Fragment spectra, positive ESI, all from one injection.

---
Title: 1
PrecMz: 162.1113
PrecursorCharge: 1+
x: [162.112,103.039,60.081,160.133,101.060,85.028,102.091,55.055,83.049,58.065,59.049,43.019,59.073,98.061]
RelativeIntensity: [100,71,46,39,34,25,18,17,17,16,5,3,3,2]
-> Composition C7H16NO3+; not identified further. Class: Organonitrogen compounds. (p = 1.00). Eluted at 0.7 min.
Assigned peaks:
- 43.019 C2H3O+
- 55.055 C4H7+
- 58.065 C3H8N+
- 59.049 C3H7O+
- 60.081 C3H10N+
- 83.049 C5H7O+
- 85.028 C4H5O2+
- 101.060 C5H9O2+
- 102.091 C5H12NO+
- 103.039 C4H7O3+
- 162.112 C7H16NO3+ (precursor)

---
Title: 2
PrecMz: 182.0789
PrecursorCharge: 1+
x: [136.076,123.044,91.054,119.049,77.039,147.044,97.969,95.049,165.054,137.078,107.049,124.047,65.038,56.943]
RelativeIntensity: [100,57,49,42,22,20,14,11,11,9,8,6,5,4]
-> C9H11NO3, seen as [M+H]+; assigned to Tyrosine, NC(Cc1ccc(O)cc1)C(=O)O. Class: Carboxylic acids and derivatives. (p = 0.91). Eluted at 0.9 min.
Possible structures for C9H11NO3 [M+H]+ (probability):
- Tyrosine, NC(Cc1ccc(O)cc1)C(=O)O, p=0.91
- something else, p=0.09
Assigned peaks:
- 65.038 C5H5+
- 77.039 C6H5+ phenyl
- 91.054 C7H7+ benzyl/tropylium
- 95.049 C6H7O+ from *c1ccc(O)cc1
- 107.049 C7H7O+ hydroxybenzyl
- 119.049 C8H7O+
- 123.044 C7H7O2+
- 136.076 C8H10NO+ tyrosine immonium
- 147.044 C9H7O2+
- 165.054 C9H9O3+

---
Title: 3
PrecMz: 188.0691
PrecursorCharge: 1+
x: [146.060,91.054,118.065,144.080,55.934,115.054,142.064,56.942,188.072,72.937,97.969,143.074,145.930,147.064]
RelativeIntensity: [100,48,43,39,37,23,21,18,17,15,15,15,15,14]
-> Composition C11H10NO2+; not identified further. (p = 0.99). Eluted at 2.9 min.
Assigned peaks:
- 91.054 C7H7+
- 115.054 C9H7+
- 118.065 C8H8N+
- 142.064 C10H8N+
- 143.074 C10H9N+•
- 144.080 C10H10N+
- 146.060 C9H8NO+
- 188.072 C11H10NO2+ (precursor)

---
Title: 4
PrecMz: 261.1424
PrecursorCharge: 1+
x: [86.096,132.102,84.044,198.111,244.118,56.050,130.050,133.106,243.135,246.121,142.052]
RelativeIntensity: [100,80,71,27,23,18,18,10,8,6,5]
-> gamma-Glutamylleucine, C11H20N2O5, [M+H]+, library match (level 2). SMILES CC(C)CC(NC(=O)CCC(N)C(=O)O)C(=O)O No standard was run, so an isomer is possible. (Carboxylic acids and derivatives). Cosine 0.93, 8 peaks. Eluted at 3.3 min.
Assigned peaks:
- 56.050 C3H6N+
- 84.044 C4H6NO+
- 86.096 C5H12N+
- 130.050 C5H8NO3+
- 132.102 C6H14NO2+
- 198.111 C10H16NO3+
- 244.118 C11H18NO5+

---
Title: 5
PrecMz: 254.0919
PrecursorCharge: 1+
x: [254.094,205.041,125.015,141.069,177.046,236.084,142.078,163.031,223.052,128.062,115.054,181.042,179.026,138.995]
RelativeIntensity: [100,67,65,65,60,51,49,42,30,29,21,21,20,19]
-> Likely formula C13H16ClNO2 ([M+H]+, ion C13H17ClNO2+). (p = 0.92). Eluted at 3.5 min.
Possible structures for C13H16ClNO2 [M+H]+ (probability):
- Cyclohexanone, 2-(2-chlorophenyl)-6-hydroxy-2-(methylamino), CNC1(c2ccccc2Cl)CCCC(O)C1=O, p=0.29
- CNC1(c2ccccc2Cl)CCC(O)CC1=O, p=0.18
- 4-Hydroxyketamine, CNC1(c2ccccc2Cl)CC(O)CCC1=O, p=0.13
- something else, p=0.40
Assigned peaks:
- 115.054 C9H7+
- 125.015 C7H6Cl+
- 128.062 C10H8+•
- 138.995 C7H4ClO+
- 141.069 C11H9+
- 142.078 C11H10+•
- 163.031 C10H8Cl+
- 177.046 C11H10Cl+
- 179.026 C10H8ClO+
- 181.042 C10H10ClO+
- 205.041 C12H10ClO+
- 223.052 C12H12ClO2+
- 236.084 C13H15ClNO+
- 254.094 C13H17ClNO2+ (precursor)

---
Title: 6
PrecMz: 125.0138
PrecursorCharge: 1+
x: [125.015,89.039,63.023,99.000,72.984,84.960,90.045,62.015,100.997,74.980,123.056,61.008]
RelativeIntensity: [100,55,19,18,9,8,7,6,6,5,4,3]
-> Composition C7H6Cl+; not identified further. (p = 0.99). Eluted at 4.0 min.
Assigned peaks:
- 63.023 C5H3+
- 72.984 C3H2Cl+
- 89.039 C7H5+
- 90.045 C7H6+•
- 99.000 C5H4Cl+
- 125.015 C7H6Cl+ (precursor)

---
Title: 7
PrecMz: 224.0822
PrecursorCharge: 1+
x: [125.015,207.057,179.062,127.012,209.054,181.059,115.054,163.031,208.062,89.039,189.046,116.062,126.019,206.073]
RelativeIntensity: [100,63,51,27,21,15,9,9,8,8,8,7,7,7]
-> Composition C12H15ClNO+; not identified further. Class: Benzene and substituted derivatives. (p = 1.00). Eluted at 4.0 min.
Assigned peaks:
- 89.039 C7H5+
- 115.054 C9H7+
- 125.015 C7H6Cl+
- 163.031 C10H8Cl+
- 179.062 C11H12Cl+
- 189.046 C12H10Cl+
- 206.073 C12H13ClN+
- 207.057 C12H12ClO+

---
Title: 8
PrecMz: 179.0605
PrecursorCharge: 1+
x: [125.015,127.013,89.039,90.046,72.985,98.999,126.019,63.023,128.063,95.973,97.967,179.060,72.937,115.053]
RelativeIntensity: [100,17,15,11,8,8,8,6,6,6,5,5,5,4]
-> Composition C11H12Cl+; not identified further. Class: Benzene and substituted derivatives. May be an in-source fragment. (p = 0.99). Eluted at 4.1 min.
Assigned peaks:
- 63.023 C5H3+
- 72.985 C3H2Cl+
- 89.039 C7H5+
- 90.046 C7H6+•
- 98.999 C5H4Cl+
- 125.015 C7H6Cl+
- 179.060 C11H12Cl+ (precursor)

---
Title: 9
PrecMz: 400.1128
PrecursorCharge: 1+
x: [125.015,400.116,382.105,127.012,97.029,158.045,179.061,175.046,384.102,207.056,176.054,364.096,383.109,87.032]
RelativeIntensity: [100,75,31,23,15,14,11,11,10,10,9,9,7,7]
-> Formula C17H14FN7O4 ([M+H]+), rings plus double bonds: 14. No structure assigned. Eluted at 4.2 min.
Assigned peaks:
- 125.015 C5H2FN2O+
- 158.045 C6H8NO4+
- 175.046 C4H7N4O4+
- 179.061 C9H8FN2O+
- 364.096 C17H11FN7O2+
- 382.105 C17H13FN7O3+
- 400.116 C17H15FN7O4+ (precursor)

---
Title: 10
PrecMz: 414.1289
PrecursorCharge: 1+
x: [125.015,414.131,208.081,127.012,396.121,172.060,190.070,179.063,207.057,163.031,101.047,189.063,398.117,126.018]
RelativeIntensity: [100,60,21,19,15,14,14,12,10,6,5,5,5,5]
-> Likely formula C19H24ClNO7 ([M+H]+, ion C19H25ClNO7+). (p = 0.74). Eluted at 4.3 min.
Assigned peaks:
- 125.015 C7H6Cl+
- 163.031 C10H8Cl+
- 172.060 C7H10NO4+
- 179.063 C11H12Cl+
- 190.070 C7H12NO5+
- 207.057 C12H12ClO+
- 208.081 C7H14NO6+
- 396.121 C19H23ClNO6+
- 414.131 C19H25ClNO7+ (precursor)

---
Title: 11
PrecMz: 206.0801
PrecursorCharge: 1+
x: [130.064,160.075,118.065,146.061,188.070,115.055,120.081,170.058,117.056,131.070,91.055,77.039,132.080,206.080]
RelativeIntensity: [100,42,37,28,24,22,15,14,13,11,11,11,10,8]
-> [M+H]+, C11H11NO3, O=C(O)C(O)Cc1c[nH]c2ccccc12, Indolelactic acid [level 2]. (Indoles and derivatives). Eluted at 4.5 min.
Assigned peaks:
- 115.055 C9H7+
- 118.065 C8H8N+ from *c1c[nH]c2ccccc12
- 130.064 C9H8N+ indolylmethyl (quinolinium)
- 132.080 C9H10N+ from *Cc1c[nH]c2ccccc12
- 146.061 C9H8NO+
- 160.075 C10H10NO+
- 188.070 C11H10NO2+
- 206.080 C11H12NO3+ (precursor)

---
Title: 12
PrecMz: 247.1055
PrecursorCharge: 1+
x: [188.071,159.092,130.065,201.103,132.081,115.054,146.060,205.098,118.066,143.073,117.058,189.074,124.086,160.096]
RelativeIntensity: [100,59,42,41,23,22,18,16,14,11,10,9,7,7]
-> Putatively N-Acetyltryptophan (C13H14N2O3, [M+H]+): CC(=O)NC(Cc1c[nH]c2ccccc12)C(=O)O. Belongs to Organic acids and derivatives / Carboxylic acids and derivatives. Eluted at 4.5 min.
Assigned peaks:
- 115.054 C9H7+
- 117.058 C8H7N+•
- 130.065 C9H8N+ indolylmethyl (quinolinium)
- 132.081 C9H10N+ from *Cc1c[nH]c2ccccc12
- 143.073 C10H9N+•
- 146.060 C9H8NO+
- 159.092 C10H11N2+ tryptophan immonium
- 188.071 C11H10NO2+ from *C(Cc1c[nH]c2ccccc12)C(=O)O
- 201.103 C12H13N2O+
- 205.098 C11H13N2O2+

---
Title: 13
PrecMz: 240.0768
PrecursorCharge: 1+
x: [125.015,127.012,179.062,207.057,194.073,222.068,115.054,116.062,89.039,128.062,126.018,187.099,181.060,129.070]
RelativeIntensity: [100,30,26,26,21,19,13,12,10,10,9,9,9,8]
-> Likely formula C12H14ClNO2 ([M+H]+, ion C12H15ClNO2+). (p = 0.95). Eluted at 5.3 min.
Possible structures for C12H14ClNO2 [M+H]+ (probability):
- O=C1CCCCC1(NO)c1ccccc1Cl (in silico), p=0.19
- something else, p=0.81
Assigned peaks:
- 89.039 C7H5+
- 115.054 C9H7+
- 116.062 C9H8+•
- 125.015 C7H6Cl+
- 129.070 C10H9+
- 179.062 C11H12Cl+
- 194.073 C11H13ClN+
- 222.068 C12H13ClNO+

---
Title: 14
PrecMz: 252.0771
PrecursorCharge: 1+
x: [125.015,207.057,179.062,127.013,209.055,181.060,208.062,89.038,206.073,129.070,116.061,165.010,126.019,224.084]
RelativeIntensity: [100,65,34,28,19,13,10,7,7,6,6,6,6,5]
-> Composition C13H15ClNO2+; not identified further. Class: Benzene and substituted derivatives. (p = 1.00). Eluted at 5.8 min.
Assigned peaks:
- 89.038 C7H5+
- 125.015 C7H6Cl+
- 129.070 C10H9+
- 165.010 C9H6ClO+
- 179.062 C11H12Cl+
- 206.073 C12H13ClN+
- 207.057 C12H12ClO+
- 224.084 C12H15ClNO+

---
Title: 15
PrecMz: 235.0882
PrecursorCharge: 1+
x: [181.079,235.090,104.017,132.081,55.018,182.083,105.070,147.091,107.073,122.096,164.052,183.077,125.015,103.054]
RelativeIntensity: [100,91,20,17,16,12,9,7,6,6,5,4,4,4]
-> Likely formula C12H14N2OS ([M+H]+, ion C12H15N2OS+). Class: Benzene and substituted derivatives. (p = 0.96). Eluted at 5.9 min.
Possible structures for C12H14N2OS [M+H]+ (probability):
- 2-(2,6-dimethylphenyl)imino-1,3-thiazinan-4-one, Cc1cccc(C)c1N=C1NC(=O)CCS1, p=0.49
- 2-(2,4-dimethylphenyl)imino-1,3-thiazinan-4-one, Cc1ccc(N=C2NC(=O)CCS2)c(C)c1, p=0.13
- something else, p=0.38
Assigned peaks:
- 55.018 C3H3O+
- 104.017 C3H6NOS+
- 105.070 C8H9+
- 122.096 C8H12N+
- 132.081 C9H10N+
- 147.091 C9H11N2+
- 164.052 C9H10NS+
- 181.079 C9H13N2S+
- 235.090 C12H15N2OS+ (precursor)

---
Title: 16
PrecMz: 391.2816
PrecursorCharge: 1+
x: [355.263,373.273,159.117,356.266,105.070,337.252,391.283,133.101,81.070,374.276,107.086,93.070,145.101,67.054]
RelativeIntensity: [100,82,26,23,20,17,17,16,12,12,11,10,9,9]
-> Composition C24H39O4+; not identified further. (p = 1.00). Eluted at 6.5 min.
Assigned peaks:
- 67.054 C5H7+
- 81.070 C6H9+
- 93.070 C7H9+
- 105.070 C8H9+
- 107.086 C8H11+
- 133.101 C10H13+
- 145.101 C11H13+
- 159.117 C12H15+
- 337.252 C24H33O+
- 355.263 C24H35O2+
- 373.273 C24H37O3+
- 391.283 C24H39O4+ (precursor)

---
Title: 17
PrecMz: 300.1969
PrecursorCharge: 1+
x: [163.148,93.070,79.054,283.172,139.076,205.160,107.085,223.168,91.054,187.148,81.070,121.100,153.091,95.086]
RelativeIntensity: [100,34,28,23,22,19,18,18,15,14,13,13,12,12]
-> Composition C16H30NO2S+; not identified further. (p = 0.93). Eluted at 6.5 min.
Assigned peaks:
- 79.054 C6H7+
- 81.070 C6H9+
- 91.054 C7H7+
- 93.070 C7H9+
- 95.086 C7H11+
- 107.085 C8H11+
- 121.100 C9H13+
- 139.076 C8H11O2+
- 153.091 C9H13O2+
- 163.148 C12H19+
- 187.148 C14H19+
- 205.160 C14H21O+
- 223.168 C14H23O2+
- 283.172 C16H27O2S+

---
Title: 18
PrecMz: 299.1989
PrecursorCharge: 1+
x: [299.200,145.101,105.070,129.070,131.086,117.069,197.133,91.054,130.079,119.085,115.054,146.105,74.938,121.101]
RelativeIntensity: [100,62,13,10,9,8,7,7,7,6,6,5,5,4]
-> Composition C20H27O2+; not identified further. (p = 1.00). Eluted at 7.1 min.
Possible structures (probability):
- CC(C)(O)c1ccc2c(c1)CCC1C(C)(C(=O)O)CCCC21C as [M+H-H2O]+, p=0.30
- C=C(C)c1ccc2c(c1)CCC1C(C)(C(=O)O)CCCC21C as [M+H]+, p=0.14
- CC(C)c1ccc2c(c1)C(O)CC1C(C)(C(=O)O)CCCC21C as [M+H-H2O]+, p=0.05
- C=CCc1ccc2c(c1)CCC1C(C)(C(=O)O)CCCC21C as [M+H]+, p=0.05
- something else, p=0.46
Assigned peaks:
- 91.054 C7H7+
- 105.070 C8H9+
- 115.054 C9H7+
- 119.085 C9H11+
- 121.101 C9H13+
- 129.070 C10H9+
- 130.079 C10H10+•
- 131.086 C10H11+
- 145.101 C11H13+
- 197.133 C15H17+
- 299.200 C20H27O2+ (precursor)

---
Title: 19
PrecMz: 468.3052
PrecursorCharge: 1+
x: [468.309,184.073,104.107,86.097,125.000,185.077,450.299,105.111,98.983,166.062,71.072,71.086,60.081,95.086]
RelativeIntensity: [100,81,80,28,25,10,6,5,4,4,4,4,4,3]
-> Lipid: LPC 14:0 (C22H46NO7P, [M+H]+). Eluted at 7.9 min.
Assigned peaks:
- 60.081 C3H10N+
- 71.086 C5H11+
- 86.097 C5H12N+
- 98.983 H4O4P+
- 104.107 C5H14NO+
- 125.000 C2H6O4P+
- 166.062 C5H13NO3P+
- 184.073 C5H15NO4P+
- 450.299 C22H45NO6P+
- 468.309 C22H47NO7P+ (precursor)

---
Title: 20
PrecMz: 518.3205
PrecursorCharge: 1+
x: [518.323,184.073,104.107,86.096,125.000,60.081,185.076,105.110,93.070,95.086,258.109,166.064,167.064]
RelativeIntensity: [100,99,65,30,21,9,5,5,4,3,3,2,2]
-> lysophosphatidylcholine; LPC 18:3; C26H48NO7P; [M+H]+. Eluted at 7.9 min.
Assigned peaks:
- 60.081 C3H10N+
- 86.096 C5H12N+
- 104.107 C5H14NO+
- 125.000 C2H6O4P+
- 184.073 C5H15NO4P+
- 518.323 C26H49NO7P+ (precursor)

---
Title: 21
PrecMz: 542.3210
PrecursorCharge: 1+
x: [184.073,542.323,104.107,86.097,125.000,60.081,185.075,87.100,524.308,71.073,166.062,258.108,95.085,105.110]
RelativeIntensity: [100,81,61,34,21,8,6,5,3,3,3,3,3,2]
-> Fragments are those of a lysophosphatidylcholine. Mass fits LPC 20:5, C28H48NO7P, as [M+H]+. Double-bond position and branching are not determined. Eluted at 7.9 min.
Assigned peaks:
- 60.081 C3H10N+
- 86.097 C5H12N+
- 104.107 C5H14NO+
- 125.000 C2H6O4P+
- 184.073 C5H15NO4P+
- 542.323 C28H49NO7P+ (precursor)

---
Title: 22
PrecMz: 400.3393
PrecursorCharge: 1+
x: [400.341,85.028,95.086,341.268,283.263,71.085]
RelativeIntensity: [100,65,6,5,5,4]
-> Composition C23H46NO4+; not identified further. (p = 1.00). Eluted at 8.3 min.
Assigned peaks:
- 71.085 C5H11+
- 85.028 C4H5O2+
- 95.086 C7H11+
- 283.263 C18H35O2+
- 341.268 C20H37O4+
- 400.341 C23H46NO4+ (precursor)

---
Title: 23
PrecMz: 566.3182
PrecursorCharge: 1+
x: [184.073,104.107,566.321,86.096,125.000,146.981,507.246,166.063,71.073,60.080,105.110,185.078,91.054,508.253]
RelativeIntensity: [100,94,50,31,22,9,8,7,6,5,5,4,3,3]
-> Composition C28H50NNaO7P+; not identified further. Class: Glycerophospholipids. (p = 0.98). Eluted at 8.4 min.
Assigned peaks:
- 60.080 C3H10N+
- 86.096 C5H12N+
- 104.107 C5H14NO+
- 146.981 C2H5NaO4P+
- 507.246 C25H41NaO7P+
- 566.321 C28H50NNaO7P+ (precursor)

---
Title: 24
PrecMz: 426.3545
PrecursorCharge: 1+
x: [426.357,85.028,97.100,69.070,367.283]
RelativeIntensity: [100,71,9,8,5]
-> Composition C25H48NO4+; not identified further. Class: Fatty Acyls. (p = 1.00). Eluted at 8.4 min.
Assigned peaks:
- 69.070 C5H9+
- 85.028 C4H5O2+
- 97.100 C7H13+
- 367.283 C22H39O4+
- 426.357 C25H48NO4+ (precursor)

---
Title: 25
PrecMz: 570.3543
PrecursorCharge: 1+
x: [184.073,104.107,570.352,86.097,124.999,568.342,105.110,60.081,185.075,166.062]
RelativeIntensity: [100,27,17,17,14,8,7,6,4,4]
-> [M+H]+ of LPC 22:5, C30H52NO7P (rule-based lipid annotation). Eluted at 8.6 min.
Assigned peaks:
- 60.081 C3H10N+
- 86.097 C5H12N+
- 104.107 C5H14NO+
- 124.999 C2H6O4P+
- 166.062 C5H13NO3P+
- 184.073 C5H15NO4P+
- 570.352 C30H53NO7P+ (precursor)

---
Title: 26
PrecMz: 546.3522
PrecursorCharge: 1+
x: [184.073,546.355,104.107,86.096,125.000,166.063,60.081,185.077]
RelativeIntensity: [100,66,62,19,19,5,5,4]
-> Lipid: LPC 20:3 (C28H52NO7P, [M+H]+). Eluted at 8.6 min.
Assigned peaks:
- 60.081 C3H10N+
- 86.096 C5H12N+
- 104.107 C5H14NO+
- 125.000 C2H6O4P+
- 166.063 C5H13NO3P+
- 184.073 C5H15NO4P+
- 546.355 C28H53NO7P+ (precursor)

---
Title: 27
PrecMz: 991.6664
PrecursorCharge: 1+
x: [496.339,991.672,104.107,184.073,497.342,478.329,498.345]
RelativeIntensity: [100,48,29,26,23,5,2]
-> Composition C48H101N2O14P2+; not identified further. (p = 0.98). Eluted at 8.7 min.
Assigned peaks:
- 104.107 C5H14NO+
- 184.073 C5H15NO4P+
- 991.672 C48H101N2O14P2+ (precursor)

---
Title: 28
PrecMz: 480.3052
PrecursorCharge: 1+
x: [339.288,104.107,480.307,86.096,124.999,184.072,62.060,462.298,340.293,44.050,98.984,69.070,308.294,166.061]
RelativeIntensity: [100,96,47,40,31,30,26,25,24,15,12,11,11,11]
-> Composition C23H47NO7P+; not identified further. Class: Glycerophospholipids. (p = 1.00). Eluted at 8.9 min.
Assigned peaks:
- 44.050 C2H6N+
- 62.060 C2H8NO+
- 69.070 C5H9+
- 86.096 C5H12N+
- 98.984 H4O4P+
- 104.107 C5H14NO+
- 124.999 C2H6O4P+
- 184.072 C5H15NO4P+
- 308.294 C20H38NO+
- 339.288 C21H39O3+
- 462.298 C23H45NO6P+
- 480.307 C23H47NO7P+ (precursor)

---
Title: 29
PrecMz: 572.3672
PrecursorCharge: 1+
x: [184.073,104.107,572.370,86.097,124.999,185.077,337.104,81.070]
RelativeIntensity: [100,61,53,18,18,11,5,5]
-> lysophosphatidylcholine; LPC 22:4; C30H54NO7P; [M+H]+. Eluted at 9.0 min.
Assigned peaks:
- 81.070 C6H9+
- 86.097 C5H12N+
- 104.107 C5H14NO+
- 124.999 C2H6O4P+
- 184.073 C5H15NO4P+
- 572.370 C30H55NO7P+ (precursor)

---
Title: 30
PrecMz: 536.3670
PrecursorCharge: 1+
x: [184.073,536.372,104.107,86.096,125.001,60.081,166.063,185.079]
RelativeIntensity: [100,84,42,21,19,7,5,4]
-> [M+H]+ of LPC 19:1, C27H54NO7P (rule-based lipid annotation). Eluted at 9.2 min.
Assigned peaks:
- 60.081 C3H10N+
- 86.096 C5H12N+
- 104.107 C5H14NO+
- 166.063 C5H13NO3P+
- 184.073 C5H15NO4P+
- 536.372 C27H55NO7P+ (precursor)

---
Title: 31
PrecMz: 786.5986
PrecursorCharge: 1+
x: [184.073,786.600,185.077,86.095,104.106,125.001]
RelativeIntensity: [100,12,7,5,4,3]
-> Fragments are those of a phosphatidylcholine. Mass fits PC 36:2, C44H84NO8P, as [M+H]+. Sum composition; the individual chains are not resolved. Eluted at 9.4 min.
Assigned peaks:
- 86.095 C5H12N+
- 184.073 C5H15NO4P+
- 786.600 C44H85NO8P+ (precursor)

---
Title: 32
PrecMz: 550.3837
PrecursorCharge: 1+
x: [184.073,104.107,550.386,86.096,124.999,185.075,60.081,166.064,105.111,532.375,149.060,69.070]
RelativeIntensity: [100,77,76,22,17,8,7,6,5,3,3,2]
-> Lipid: LPC 20:1 (C28H56NO7P, [M+H]+). Eluted at 9.6 min.
Assigned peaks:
- 60.081 C3H10N+
- 86.096 C5H12N+
- 104.107 C5H14NO+
- 124.999 C2H6O4P+
- 184.073 C5H15NO4P+
- 550.386 C28H57NO7P+ (precursor)

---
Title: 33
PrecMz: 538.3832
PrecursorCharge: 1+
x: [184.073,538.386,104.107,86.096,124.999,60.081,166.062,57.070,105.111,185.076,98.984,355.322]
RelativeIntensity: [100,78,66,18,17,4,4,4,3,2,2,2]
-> lysophosphatidylcholine; LPC 19:0; C27H56NO7P; [M+H]+. Eluted at 9.9 min.
Assigned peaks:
- 60.081 C3H10N+
- 86.096 C5H12N+
- 104.107 C5H14NO+
- 124.999 C2H6O4P+
- 184.073 C5H15NO4P+
- 538.386 C27H57NO7P+ (precursor)

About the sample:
Organism: Mus musculus
Mass spectrometer: impact II
Sample metadata: method: reversed-phase C18, positive mode, Impact II QTOF
Study: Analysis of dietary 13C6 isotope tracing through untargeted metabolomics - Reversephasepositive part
Keywords: Kidney
